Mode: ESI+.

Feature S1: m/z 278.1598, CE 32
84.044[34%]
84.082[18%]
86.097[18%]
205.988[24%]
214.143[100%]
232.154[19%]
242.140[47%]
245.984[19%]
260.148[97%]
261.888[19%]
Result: C12H24NO6+; most likely C12H23NO6 as [M+H]+. No structure assigned. Likely class: Carboxylic acids and derivatives. It comes off at 3.7 min.
Peak formulas, by exact mass: m/z 260.148 C12H22NO5+ (loss of H2O); m/z 232.154 C11H22NO4+ (loss of CH2O2); m/z 214.143 C11H20NO3+ (loss of CH2O2 + H2O); m/z 86.097 C5H12N+; m/z 84.044 C4H6NO+

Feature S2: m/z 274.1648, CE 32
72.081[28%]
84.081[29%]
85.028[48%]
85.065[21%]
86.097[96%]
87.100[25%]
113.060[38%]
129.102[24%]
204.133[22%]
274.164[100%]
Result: [M+H]+ of CAR 6:1;O, C13H23NO5 (rule-based lipid annotation). It comes off at 3.5 min.
Peak formulas, by exact mass: m/z 274.164 precursor; m/z 113.060 C6H9O2+; m/z 86.097 C5H12N+; m/z 85.065 C5H9O+; m/z 85.028 C4H5O2+; m/z 84.081 C5H10N+; m/z 72.081 C4H10N+

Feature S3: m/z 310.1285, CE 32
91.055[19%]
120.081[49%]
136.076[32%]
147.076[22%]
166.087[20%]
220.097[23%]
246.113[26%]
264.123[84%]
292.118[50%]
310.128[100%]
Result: The ion is C15H20NO6+. Likely class: Carboxylic acids and derivatives. It comes off at 3.7 min.
Peak formulas, by exact mass: m/z 310.128 precursor; m/z 292.118 C15H18NO5+ (loss of H2O); m/z 264.123 C14H18NO4+ (loss of CH2O2); m/z 246.113 C14H16NO3+ (loss of CH2O2 + H2O); m/z 220.097 C12H14NO3+ (loss of C3H6O3); m/z 166.087 C9H12NO2+; m/z 136.076 C8H10NO+; m/z 120.081 C8H10N+; m/z 91.055 C7H7+

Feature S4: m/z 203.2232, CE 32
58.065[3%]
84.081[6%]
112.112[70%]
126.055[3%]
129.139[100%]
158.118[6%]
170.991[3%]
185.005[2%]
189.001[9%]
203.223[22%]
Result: Neutral formula C10H26N4 ([M+H]+); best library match Spermine, SMILES C(CCNCCCN)CNCCCN. Compound class: Organonitrogen compounds. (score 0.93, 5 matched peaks). It comes off at 3.5 min.
Peak formulas, by exact mass: m/z 203.223 precursor; m/z 129.139 C7H17N2+ (*CCCCNCCCN); m/z 84.081 C5H10N+; m/z 58.065 C3H8N+

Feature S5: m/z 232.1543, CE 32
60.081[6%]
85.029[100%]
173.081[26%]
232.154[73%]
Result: The ion is C11H22NO4+. Likely class: Fatty Acyls. It comes off at 3.7 min.
Peak formulas, by exact mass: m/z 232.154 precursor; m/z 173.081 C8H13O4+ (loss of C3H9N); m/z 85.029 C4H5O2+; m/z 60.081 C3H10N+

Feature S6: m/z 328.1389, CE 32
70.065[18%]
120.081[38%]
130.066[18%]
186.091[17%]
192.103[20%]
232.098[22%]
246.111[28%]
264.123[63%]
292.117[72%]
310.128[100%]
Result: C15H22NO7+; most likely C15H21NO7 as [M+H]+. No structure assigned. Likely class: Carboxylic acids and derivatives. It comes off at 3.6 min.
Candidates for C15H21NO7 [M+H]+, with the chance of each: O=CC(NC(Cc1ccccc1)C(=O)O)C(O)C(O)C(O)CO 0.31; NC(Cc1ccccc1)C(=O)OC(C=O)C(O)C(O)C(O)CO 0.03; other 0.66
Peak formulas, by exact mass: m/z 310.128 C15H20NO6+ (loss of H2O); m/z 292.117 C15H18NO5+ (loss of 2 H2O); m/z 264.123 C14H18NO4+ (loss of CH2O2 + H2O); m/z 232.098 C13H14NO3+ (loss of C2H8O4); m/z 192.103 C11H14NO2+; m/z 186.091 C12H12NO+; m/z 130.066 C9H8N+; m/z 120.081 C8H10N+; m/z 70.065 C4H8N+

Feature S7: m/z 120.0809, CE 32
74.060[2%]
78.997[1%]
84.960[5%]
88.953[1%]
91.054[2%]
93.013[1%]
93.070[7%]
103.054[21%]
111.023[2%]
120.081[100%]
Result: The ion is C8H10N+. Likely class: Organonitrogen compounds. May be an in-source fragment. It comes off at 3.7 min.
Peak formulas, by exact mass: m/z 120.081 precursor; m/z 103.054 C8H7+ (loss of NH3); m/z 93.070 C7H9+ (loss of HCN); m/z 91.054 C7H7+ (loss of CH3N)

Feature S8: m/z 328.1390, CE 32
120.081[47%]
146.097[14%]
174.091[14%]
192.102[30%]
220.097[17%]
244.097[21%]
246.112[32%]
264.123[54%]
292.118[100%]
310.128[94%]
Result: C15H22NO7+; most likely C15H21NO7 as [M+H]+. No structure assigned. Likely class: Carboxylic acids and derivatives. It comes off at 3.6 min.
Candidates for C15H21NO7 [M+H]+, with the chance of each: O=CC(NC(Cc1ccccc1)C(=O)O)C(O)C(O)C(O)CO 0.17; other 0.83
Peak formulas, by exact mass: m/z 310.128 C15H20NO6+ (loss of H2O); m/z 292.118 C15H18NO5+ (loss of 2 H2O); m/z 264.123 C14H18NO4+ (loss of CH2O2 + H2O); m/z 246.112 C14H16NO3+ (loss of CH6O4); m/z 244.097 C14H14NO3+ (loss of CH8O4); m/z 220.097 C12H14NO3+; m/z 192.102 C11H14NO2+; m/z 174.091 C11H12NO+; m/z 146.097 C10H12N+; m/z 120.081 C8H10N+

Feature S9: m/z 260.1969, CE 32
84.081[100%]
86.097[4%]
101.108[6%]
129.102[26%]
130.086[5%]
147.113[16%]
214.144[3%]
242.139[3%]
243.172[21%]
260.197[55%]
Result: Putatively H-Lys-Leu-OH (C12H25N3O3, [M+H]+): CC(C)CC(NC(=O)C(N)CCCCN)C(=O)O Ambiguous: Lysyl-Isoleucine (CCC(C)C(NC(=O)C(N)CCCCN)C(=O)O) fits too. Class: Carboxylic acids and derivatives. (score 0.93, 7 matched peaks). It comes off at 3.9 min.
Peak formulas, by exact mass: m/z 260.197 precursor; m/z 147.113 C6H15N2O2+; m/z 130.086 C6H12NO2+; m/z 129.102 C6H13N2O+; m/z 101.108 C5H13N2+; m/z 86.097 C5H12N+; m/z 84.081 C5H10N+

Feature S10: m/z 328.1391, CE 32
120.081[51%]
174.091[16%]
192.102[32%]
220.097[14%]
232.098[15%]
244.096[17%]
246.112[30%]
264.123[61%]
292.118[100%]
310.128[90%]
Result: C15H22NO7+; most likely C15H21NO7 as [M+H]+. No structure assigned. Likely class: Carboxylic acids and derivatives. It comes off at 3.7 min.
Candidates for C15H21NO7 [M+H]+, with the chance of each: O=CC(NC(Cc1ccccc1)C(=O)O)C(O)C(O)C(O)CO 0.28; 2-amino-4,6,7,8,9-pentahydroxy-1-phenylnonane-3,5-dione, NC(Cc1ccccc1)C(=O)C(O)C(=O)C(O)C(O)C(O)CO 0.06; NC(Cc1ccccc1)C(=O)OC(C=O)C(O)C(O)C(O)CO 0.05; other 0.61
Peak formulas, by exact mass: m/z 310.128 C15H20NO6+ (loss of H2O); m/z 292.118 C15H18NO5+ (loss of 2 H2O); m/z 264.123 C14H18NO4+ (loss of CH2O2 + H2O); m/z 246.112 C14H16NO3+ (loss of CH6O4); m/z 220.097 C12H14NO3+; m/z 192.102 C11H14NO2+; m/z 174.091 C11H12NO+; m/z 120.081 C8H10N+

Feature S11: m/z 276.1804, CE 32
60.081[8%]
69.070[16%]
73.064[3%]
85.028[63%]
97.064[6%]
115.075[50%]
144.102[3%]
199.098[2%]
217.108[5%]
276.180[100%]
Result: Lipid: CAR 6:0;O (C13H25NO5, [M+H]+). It comes off at 3.6 min.
Peak formulas, by exact mass: m/z 276.180 precursor; m/z 217.108 C10H17O5+ (loss of C3H9N); m/z 144.102 C7H14NO2+; m/z 115.075 C6H11O2+; m/z 97.064 C6H9O+; m/z 85.028 C4H5O2+; m/z 73.064 C4H9O+; m/z 69.070 C5H9+; m/z 60.081 C3H10N+

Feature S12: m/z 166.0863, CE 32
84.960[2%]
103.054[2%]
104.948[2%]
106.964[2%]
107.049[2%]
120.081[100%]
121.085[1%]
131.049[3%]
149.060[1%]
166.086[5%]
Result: Level 2: Phenylalanine | C9H11NO2 | [M+H]+ | NC(Cc1ccccc1)C(=O)O No standard was run, so an isomer is possible. Class: Carboxylic acids and derivatives. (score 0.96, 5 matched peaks). It comes off at 3.8 min.
Peak formulas, by exact mass: m/z 166.086 precursor; m/z 149.060 C9H9O2+ (loss of NH3); m/z 131.049 C9H7O+ (loss of H2O + NH3); m/z 120.081 C8H10N+ (loss of CH2O2); m/z 107.049 C7H7O+ (loss of C2H5NO); m/z 103.054 C8H7+ (loss of CH5NO2)

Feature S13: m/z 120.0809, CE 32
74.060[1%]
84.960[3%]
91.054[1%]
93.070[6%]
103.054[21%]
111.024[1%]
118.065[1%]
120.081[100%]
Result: The ion is C8H10N+. May be an in-source fragment. It comes off at 3.6 min.
Peak formulas, by exact mass: m/z 120.081 precursor; m/z 103.054 C8H7+ (loss of NH3); m/z 93.070 C7H9+ (loss of HCN); m/z 91.054 C7H7+ (loss of CH3N)

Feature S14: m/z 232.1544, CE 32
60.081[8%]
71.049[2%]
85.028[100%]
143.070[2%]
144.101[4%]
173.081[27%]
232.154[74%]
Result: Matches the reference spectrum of CAR 4:0: C11H22NO4, ion [M]+. Branching and the place of the chain on the backbone are not determined. Compound class: acylcarnitine. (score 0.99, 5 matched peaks). It comes off at 3.8 min.
Peak formulas, by exact mass: m/z 232.154 precursor; m/z 173.081 C8H13O4+ (loss of C3H9N); m/z 144.101 C7H14NO2+ (loss of C4H8O2); m/z 85.028 C4H5O2+; m/z 71.049 C4H7O+; m/z 60.081 C3H10N+

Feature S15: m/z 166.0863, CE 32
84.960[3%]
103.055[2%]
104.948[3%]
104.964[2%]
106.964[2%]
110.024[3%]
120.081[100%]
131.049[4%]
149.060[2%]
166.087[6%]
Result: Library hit: Phenylalanine; C9H11NO2; [M+H]+; NC(Cc1ccccc1)C(=O)O. Belongs to Organic acids and derivatives / Carboxylic acids and derivatives. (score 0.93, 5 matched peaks). It comes off at 3.9 min.
Peak formulas, by exact mass: m/z 166.087 precursor; m/z 149.060 C9H9O2+ (loss of NH3); m/z 131.049 C9H7O+ (loss of H2O + NH3); m/z 120.081 C8H10N+ (loss of CH2O2); m/z 103.055 C8H7+ (loss of CH5NO2)

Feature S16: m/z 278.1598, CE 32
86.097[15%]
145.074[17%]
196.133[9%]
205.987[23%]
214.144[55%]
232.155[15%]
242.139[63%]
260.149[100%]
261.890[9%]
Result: C12H24NO6+; most likely C12H23NO6 as [M+H]+. No structure assigned. It comes off at 4.0 min.
Peak formulas, by exact mass: m/z 260.149 C12H22NO5+ (loss of H2O); m/z 242.139 C12H20NO4+ (loss of 2 H2O); m/z 232.155 C11H22NO4+ (loss of CH2O2); m/z 214.144 C11H20NO3+ (loss of CH2O2 + H2O); m/z 196.133 C11H18NO2+ (loss of CH6O4); m/z 86.097 C5H12N+

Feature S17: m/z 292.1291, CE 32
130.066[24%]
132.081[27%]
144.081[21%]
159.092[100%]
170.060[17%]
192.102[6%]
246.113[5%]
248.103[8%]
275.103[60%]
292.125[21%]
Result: The ion is C14H18N3O4+. Likely class: Carboxylic acids and derivatives. It comes off at 3.7 min.
Peak formulas, by exact mass: m/z 275.103 C14H15N2O4+ (loss of NH3); m/z 248.103 C12H14N3O3+ (loss of C2H4O); m/z 192.102 C11H14NO2+; m/z 170.060 C11H8NO+; m/z 159.092 C10H11N2+; m/z 144.081 C10H10N+; m/z 132.081 C9H10N+; m/z 130.066 C9H8N+

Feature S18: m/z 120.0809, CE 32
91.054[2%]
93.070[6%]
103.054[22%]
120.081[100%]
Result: The ion is C8H10N+. May be an in-source fragment. It comes off at 3.5 min.
Peak formulas, by exact mass: m/z 120.081 precursor; m/z 103.054 C8H7+ (loss of NH3); m/z 93.070 C7H9+ (loss of HCN); m/z 91.054 C7H7+ (loss of CH3N)

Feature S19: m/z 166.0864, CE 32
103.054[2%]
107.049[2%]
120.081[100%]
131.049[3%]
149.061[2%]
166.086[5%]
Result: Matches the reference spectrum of Phenylalanine. Formula C9H11NO2, ion [M+H]+, structure NC(Cc1ccccc1)C(=O)O. Class: Organic acids and derivatives > Carboxylic acids and derivatives. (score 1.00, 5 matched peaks). It comes off at 3.5 min.
Peak formulas, by exact mass: m/z 166.086 precursor; m/z 149.061 C9H9O2+ (loss of NH3); m/z 131.049 C9H7O+ (loss of H2O + NH3); m/z 120.081 C8H10N+ (loss of CH2O2); m/z 107.049 C7H7O+ (loss of C2H5NO); m/z 103.054 C8H7+ (loss of CH5NO2)

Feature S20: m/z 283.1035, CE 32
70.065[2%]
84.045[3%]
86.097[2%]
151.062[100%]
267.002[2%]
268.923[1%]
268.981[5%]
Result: C11H15N4O5+; most likely C11H14N4O5 as [M+H]+. No structure assigned. It comes off at 3.7 min.
Peak formulas, by exact mass: m/z 151.062 C6H7N4O+

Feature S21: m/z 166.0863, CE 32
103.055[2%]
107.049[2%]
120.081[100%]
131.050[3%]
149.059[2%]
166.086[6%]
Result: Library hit: Phenylalanine; C9H11NO2; [M+H]+; c1(CC(N)C(=O)O)ccccc1. A positional isomer or stereoisomer could give the same spectrum. Belongs to Organic acids and derivatives / Carboxylic acids and derivatives. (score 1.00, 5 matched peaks). It comes off at 3.6 min.
Peak formulas, by exact mass: m/z 166.086 precursor; m/z 149.059 C9H9O2+ (loss of NH3); m/z 131.050 C9H7O+ (loss of H2O + NH3); m/z 120.081 C8H10N+ (loss of CH2O2); m/z 107.049 C7H7O+ (loss of C2H5NO); m/z 103.055 C8H7+ (loss of CH5NO2)

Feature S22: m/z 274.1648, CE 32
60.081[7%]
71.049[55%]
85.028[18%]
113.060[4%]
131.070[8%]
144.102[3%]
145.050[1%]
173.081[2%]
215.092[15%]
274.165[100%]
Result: C13H24NO5+; most likely C13H23NO5 as [M+H]+. No structure assigned. It comes off at 3.7 min.
Peak formulas, by exact mass: m/z 274.165 precursor; m/z 215.092 C10H15O5+ (loss of C3H9N); m/z 144.102 C7H14NO2+; m/z 131.070 C6H11O3+; m/z 113.060 C6H9O2+; m/z 85.028 C4H5O2+; m/z 71.049 C4H7O+; m/z 60.081 C3H10N+

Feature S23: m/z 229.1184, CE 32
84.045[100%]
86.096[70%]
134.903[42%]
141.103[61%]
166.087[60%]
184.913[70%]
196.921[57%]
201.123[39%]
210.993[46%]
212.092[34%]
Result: The ion is C10H17N2O4+. It comes off at 3.5 min.
Peak formulas, by exact mass: m/z 212.092 C10H14NO4+ (loss of NH3); m/z 201.123 C9H17N2O3+ (loss of CO); m/z 166.087 C9H12NO2+ (loss of CH5NO2); m/z 141.103 C7H13N2O+ (loss of C3H4O3); m/z 86.096 C5H12N+; m/z 84.045 C4H6NO+

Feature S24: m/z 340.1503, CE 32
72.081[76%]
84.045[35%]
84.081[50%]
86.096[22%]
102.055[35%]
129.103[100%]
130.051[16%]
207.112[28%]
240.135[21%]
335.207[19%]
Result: C15H22N3O6+; most likely C15H21N3O6 as [M+H]+. No structure assigned. Likely class: Polypeptides. It comes off at 3.8 min.
Candidates for C15H21N3O6 [M+H]+, with the chance of each: Ser-Phe-Ser, NC(CO)C(=O)NC(Cc1ccccc1)C(=O)NC(CO)C(=O)O 0.10; Phe-Ser-Ser, NC(Cc1ccccc1)C(=O)NC(CO)C(=O)NC(CO)C(=O)O 0.04; other 0.86
Peak formulas, by exact mass: m/z 240.135 C11H18N3O3+; m/z 207.112 C11H15N2O2+; m/z 130.051 C5H8NO3+; m/z 129.103 C6H13N2O+; m/z 102.055 C4H8NO2+; m/z 86.096 C5H12N+; m/z 84.081 C5H10N+; m/z 84.045 C4H6NO+; m/z 72.081 C4H10N+

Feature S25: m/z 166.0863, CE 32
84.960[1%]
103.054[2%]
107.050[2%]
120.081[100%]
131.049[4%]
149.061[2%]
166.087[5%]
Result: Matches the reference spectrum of Phenylalanine. Formula C9H11NO2, ion [M+H]+, structure NC(Cc1ccccc1)C(=O)O. Class: Carboxylic acids and derivatives. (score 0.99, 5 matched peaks). It comes off at 3.7 min.
Peak formulas, by exact mass: m/z 166.087 precursor; m/z 131.049 C9H7O+ (loss of H2O + NH3); m/z 120.081 C8H10N+ (loss of CH2O2); m/z 107.050 C7H7O+ (loss of C2H5NO); m/z 103.054 C8H7+ (loss of CH5NO2)

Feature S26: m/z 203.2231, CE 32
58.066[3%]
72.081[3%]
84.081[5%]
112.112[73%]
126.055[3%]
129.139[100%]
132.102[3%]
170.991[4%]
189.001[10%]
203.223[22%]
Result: [M+H]+ of Spermine (C10H26N4); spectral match. NCCCNCCCCNCCCN. Class: Organic nitrogen compounds > Organonitrogen compounds. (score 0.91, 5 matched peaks). It comes off at 3.7 min.
Peak formulas, by exact mass: m/z 203.223 precursor; m/z 129.139 C7H17N2+ (*CCCCNCCCN); m/z 84.081 C5H10N+; m/z 72.081 C4H10N+; m/z 58.066 C3H8N+

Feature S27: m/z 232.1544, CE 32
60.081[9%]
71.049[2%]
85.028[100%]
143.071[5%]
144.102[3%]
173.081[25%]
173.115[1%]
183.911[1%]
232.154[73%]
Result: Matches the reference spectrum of CAR 4:0: C11H22NO4, ion [M]+. Class: acylcarnitine. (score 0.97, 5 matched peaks). It comes off at 3.9 min.
Peak formulas, by exact mass: m/z 232.154 precursor; m/z 173.081 C8H13O4+ (loss of C3H9N); m/z 144.102 C7H14NO2+ (loss of C4H8O2); m/z 85.028 C4H5O2+; m/z 71.049 C4H7O+; m/z 60.081 C3H10N+

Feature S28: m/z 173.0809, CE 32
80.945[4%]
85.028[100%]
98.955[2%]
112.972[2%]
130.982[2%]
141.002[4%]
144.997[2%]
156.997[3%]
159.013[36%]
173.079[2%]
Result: The ion is C8H13O4+. May be an in-source fragment. It comes off at 3.6 min.
Peak formulas, by exact mass: m/z 85.028 C4H5O2+ (loss of C4H8O2)

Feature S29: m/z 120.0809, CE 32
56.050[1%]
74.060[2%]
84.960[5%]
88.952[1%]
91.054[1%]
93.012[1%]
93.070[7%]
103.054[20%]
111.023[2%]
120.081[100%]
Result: The ion is C8H10N+. May be an in-source fragment. It comes off at 3.7 min.
Peak formulas, by exact mass: m/z 120.081 precursor; m/z 103.054 C8H7+ (loss of NH3); m/z 93.070 C7H9+ (loss of HCN); m/z 91.054 C7H7+ (loss of CH3N); m/z 56.050 C3H6N+ (loss of C5H4)

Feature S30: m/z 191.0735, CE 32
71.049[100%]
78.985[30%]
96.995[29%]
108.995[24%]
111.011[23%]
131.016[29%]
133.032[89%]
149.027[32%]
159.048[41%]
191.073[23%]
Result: Level 4: C8H15O3S+. It comes off at 3.9 min.
Peak formulas, by exact mass: m/z 191.073 precursor; m/z 159.048 C7H11O2S+ (loss of CH4O); m/z 149.027 C5H9O3S+ (loss of C3H6); m/z 133.032 C5H9O2S+ (loss of C3H6O); m/z 131.016 C5H7O2S+ (loss of C3H8O); m/z 111.011 C2H7O3S+ (loss of C6H8); m/z 108.995 C2H5O3S+ (loss of C6H10); m/z 96.995 CH5O3S+ (loss of C7H10); m/z 78.985 CH3O2S+; m/z 71.049 C4H7O+

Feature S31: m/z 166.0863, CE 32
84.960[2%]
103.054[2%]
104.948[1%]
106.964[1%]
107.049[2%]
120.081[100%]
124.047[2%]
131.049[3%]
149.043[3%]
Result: The ion is C9H12NO2+. Likely class: Carboxylic acids and derivatives. It comes off at 3.8 min.
Peak formulas, by exact mass: m/z 120.081 C8H10N+ (loss of CH2O2)

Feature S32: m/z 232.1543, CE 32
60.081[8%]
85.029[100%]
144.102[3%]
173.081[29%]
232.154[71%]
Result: The ion is C11H22NO4+. It comes off at 3.6 min.
Peak formulas, by exact mass: m/z 232.154 precursor; m/z 173.081 C8H13O4+ (loss of C3H9N); m/z 85.029 C4H5O2+; m/z 60.081 C3H10N+

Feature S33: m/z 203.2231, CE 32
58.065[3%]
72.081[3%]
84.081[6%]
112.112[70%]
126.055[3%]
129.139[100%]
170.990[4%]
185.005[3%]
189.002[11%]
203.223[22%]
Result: [M+H]+ of Spermine (C10H26N4); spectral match. NCCCNCCCCNCCCN Isomers are not excluded. Class: Organonitrogen compounds. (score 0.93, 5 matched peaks). It comes off at 3.5 min.
Peak formulas, by exact mass: m/z 203.223 precursor; m/z 129.139 C7H17N2+ (*CCCCNCCCN); m/z 84.081 C5H10N+; m/z 72.081 C4H10N+; m/z 58.065 C3H8N+

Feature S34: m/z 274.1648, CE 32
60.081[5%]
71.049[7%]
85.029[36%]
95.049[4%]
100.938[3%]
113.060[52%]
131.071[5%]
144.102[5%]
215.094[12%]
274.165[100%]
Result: [M+H]+ of CAR 6:1;O, C13H23NO5 (rule-based lipid annotation). It comes off at 3.9 min.
Peak formulas, by exact mass: m/z 274.165 precursor; m/z 144.102 C7H14NO2+; m/z 131.071 C6H11O3+; m/z 113.060 C6H9O2+; m/z 95.049 C6H7O+; m/z 85.029 C4H5O2+; m/z 71.049 C4H7O+; m/z 60.081 C3H10N+

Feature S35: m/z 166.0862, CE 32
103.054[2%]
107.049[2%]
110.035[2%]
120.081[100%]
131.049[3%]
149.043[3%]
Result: The ion is C9H12NO2+. Likely class: Carboxylic acids and derivatives. May be an in-source fragment. It comes off at 3.5 min.
Peak formulas, by exact mass: m/z 120.081 C8H10N+ (loss of CH2O2)

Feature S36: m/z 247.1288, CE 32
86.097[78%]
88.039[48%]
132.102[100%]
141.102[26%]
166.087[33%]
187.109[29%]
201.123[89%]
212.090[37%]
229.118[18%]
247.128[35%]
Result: Tentative: aspartylleucine (C10H18N2O5, [M+H]+), CC(C)CC(NC(=O)C(N)CC(=O)O)C(=O)O, or a close isomer. (Organic acids and derivatives / Carboxylic acids and derivatives). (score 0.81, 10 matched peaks). It comes off at 4.0 min.
Peak formulas, by exact mass: m/z 247.128 precursor; m/z 229.118 C10H17N2O4+ (loss of H2O); m/z 201.123 C9H17N2O3+ (loss of CH2O2); m/z 187.109 C8H15N2O3+ (loss of C2H4O2); m/z 166.087 C9H12NO2+ (loss of CH7NO3); m/z 141.102 C7H13N2O+; m/z 132.102 C6H14NO2+; m/z 88.039 C3H6NO2+; m/z 86.097 C5H12N+

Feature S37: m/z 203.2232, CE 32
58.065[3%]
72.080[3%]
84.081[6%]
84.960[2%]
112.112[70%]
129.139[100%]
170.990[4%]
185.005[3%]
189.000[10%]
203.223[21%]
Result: Putatively Spermine (C10H26N4, [M+H]+): C(CCN)NCCCCNCCCN. Compound class: Organonitrogen compounds. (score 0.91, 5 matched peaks). It comes off at 3.9 min.
Peak formulas, by exact mass: m/z 203.223 precursor; m/z 129.139 C7H17N2+ (*CCCCNCCCN); m/z 84.081 C5H10N+; m/z 72.080 C4H10N+; m/z 58.065 C3H8N+

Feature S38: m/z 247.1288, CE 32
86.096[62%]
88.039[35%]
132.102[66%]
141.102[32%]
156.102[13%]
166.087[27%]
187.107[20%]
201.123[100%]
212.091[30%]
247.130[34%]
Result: [M+H]+ of C10H18N2O5. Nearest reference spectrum aspartylleucine, CC(C)CC(NC(=O)C(N)CC(=O)O)C(=O)O; the fit is partial, so an isomer is as likely. (Organic acids and derivatives / Carboxylic acids and derivatives). It comes off at 3.7 min.
Peak formulas, by exact mass: m/z 247.130 precursor; m/z 212.091 C10H14NO4+ (loss of H2O + NH3); m/z 201.123 C9H17N2O3+ (loss of CH2O2); m/z 187.107 C8H15N2O3+ (loss of C2H4O2); m/z 166.087 C9H12NO2+ (loss of CH7NO3); m/z 156.102 C8H14NO2+ (loss of C2H5NO3); m/z 141.102 C7H13N2O+; m/z 132.102 C6H14NO2+; m/z 88.039 C3H6NO2+; m/z 86.096 C5H12N+

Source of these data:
MS platform: Thermo Q Exactive HF-X Orbitrap
Run type: pooled QC
Sample: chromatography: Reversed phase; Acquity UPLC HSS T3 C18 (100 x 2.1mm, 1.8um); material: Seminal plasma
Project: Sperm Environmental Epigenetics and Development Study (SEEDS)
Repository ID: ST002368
